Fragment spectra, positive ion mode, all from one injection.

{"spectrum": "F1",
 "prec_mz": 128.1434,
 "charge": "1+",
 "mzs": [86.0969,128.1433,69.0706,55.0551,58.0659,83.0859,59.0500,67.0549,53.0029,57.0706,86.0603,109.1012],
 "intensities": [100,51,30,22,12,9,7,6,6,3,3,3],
 "ann": ["C5H12N+ (loss of C3H6)","precursor","C5H9+ (loss of C3H9N)","C4H7+ (loss of C4H11N)","C3H8N+ (loss of C5H10)","C6H11+ (loss of C2H7N)","","C5H7+ (loss of C3H11N)","","","",""]}
Assignment: Ion C8H18N+, likely [M+H]+ of C8H17N; structure open. Observed at 11.9 min. Energy setting: 55.

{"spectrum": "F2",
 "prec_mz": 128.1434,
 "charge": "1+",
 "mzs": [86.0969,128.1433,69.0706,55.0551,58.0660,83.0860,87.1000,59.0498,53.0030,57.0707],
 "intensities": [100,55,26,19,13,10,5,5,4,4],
 "ann": ["C5H12N+ (loss of C3H6)","precursor","C5H9+ (loss of C3H9N)","C4H7+ (loss of C4H11N)","C3H8N+ (loss of C5H10)","C6H11+ (loss of C2H7N)","","","",""]}
Assignment: Ion C8H18N+, likely [M+H]+ of C8H17N; structure open. Observed at 12.0 min. Energy setting: 55.

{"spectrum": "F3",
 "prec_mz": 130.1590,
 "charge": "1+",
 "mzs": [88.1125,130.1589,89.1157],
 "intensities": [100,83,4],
 "ann": ["C5H14N+ (loss of C3H6)","precursor",""]}
Assignment: Ion formula C8H20N+; adduct and structure open. Class: Organonitrogen compounds. Observed at 12.1 min. Energy setting: 55.

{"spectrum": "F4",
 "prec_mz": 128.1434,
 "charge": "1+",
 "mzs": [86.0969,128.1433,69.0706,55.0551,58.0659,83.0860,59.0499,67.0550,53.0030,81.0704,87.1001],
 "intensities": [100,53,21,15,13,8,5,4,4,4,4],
 "ann": ["C5H12N+ (loss of C3H6)","precursor","C5H9+ (loss of C3H9N)","C4H7+ (loss of C4H11N)","C3H8N+ (loss of C5H10)","C6H11+ (loss of C2H7N)","","","","",""]}
Assignment: Ion C8H18N+, likely [M+H]+ of C8H17N; structure open. Observed at 12.2 min. Energy setting: 55.

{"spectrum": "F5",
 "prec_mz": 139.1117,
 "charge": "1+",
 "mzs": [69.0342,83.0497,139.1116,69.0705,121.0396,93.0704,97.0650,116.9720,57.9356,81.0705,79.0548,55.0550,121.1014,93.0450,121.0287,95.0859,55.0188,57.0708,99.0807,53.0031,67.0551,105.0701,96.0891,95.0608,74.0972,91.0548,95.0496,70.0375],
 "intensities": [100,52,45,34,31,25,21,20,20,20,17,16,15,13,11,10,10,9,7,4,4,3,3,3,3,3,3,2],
 "ann": ["C4H5O+ (loss of C5H10)","C5H7O+ (loss of C4H8)","precursor","C5H9+ (loss of C4H6O)","","C7H9+ (loss of C2H6O)","C6H9O+ (loss of C3H6)","","","C6H9+ (loss of C3H6O)","C6H7+ (loss of C3H8O)","C4H7+ (loss of C5H8O)","C9H13+ (loss of H2O)","","","C7H11+ (loss of C2H4O)","C3H3O+ (loss of C6H12)","C4H9+ (loss of C5H6O)","C6H11O+ (loss of C3H4)","","","","","","","","",""]}
Assignment: Ion C9H15O+, likely [M+H]+ of C9H14O; structure open. Observed at 12.2 min. Energy setting: 55.
Structure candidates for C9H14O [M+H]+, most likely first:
0.07 CC#CC(=O)CC(C)CC (in silico)
0.06 7-methyloct-2-yn-4-one, CC#CC(=O)CCC(C)C
0.04 3,6-dimethylhept-5-en-1-yn-3-ol, C#CC(C)(O)CC=C(C)C
0.83 none of these

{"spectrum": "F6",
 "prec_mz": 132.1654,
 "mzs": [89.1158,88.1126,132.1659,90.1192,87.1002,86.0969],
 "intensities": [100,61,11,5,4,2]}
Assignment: Not annotated. Observed at 12.2 min. Energy setting: 55.

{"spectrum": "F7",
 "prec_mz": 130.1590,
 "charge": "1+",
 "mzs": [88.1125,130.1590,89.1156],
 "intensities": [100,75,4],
 "ann": ["C5H14N+ (loss of C3H6)","precursor",""]}
Assignment: Ion formula C8H20N+; adduct and structure open. Class: Organonitrogen compounds. Observed at 12.2 min. Energy setting: 55.

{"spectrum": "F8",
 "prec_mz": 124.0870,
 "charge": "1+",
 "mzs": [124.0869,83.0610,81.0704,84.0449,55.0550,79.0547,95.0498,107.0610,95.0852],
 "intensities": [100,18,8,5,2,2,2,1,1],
 "ann": ["precursor","C4H7N2+ (loss of C2H3N)","","","C4H7+ (loss of C2H3N3)","","","C6H7N2+ (loss of NH3)",""]}
Assignment: Ion formula C6H10N3+; adduct and structure open. Class: Diazines. Observed at 12.3 min. Energy setting: 55.

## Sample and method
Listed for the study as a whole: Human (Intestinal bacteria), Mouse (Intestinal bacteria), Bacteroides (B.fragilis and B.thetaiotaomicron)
Instrument: Thermo Q-Exactive HF
Sample metadata: treatment: 13C-labelled inulin tracer; material: culture medium supernatant; method: Fmoc-derivatization-LC-HRMS; time: 24 h
Project: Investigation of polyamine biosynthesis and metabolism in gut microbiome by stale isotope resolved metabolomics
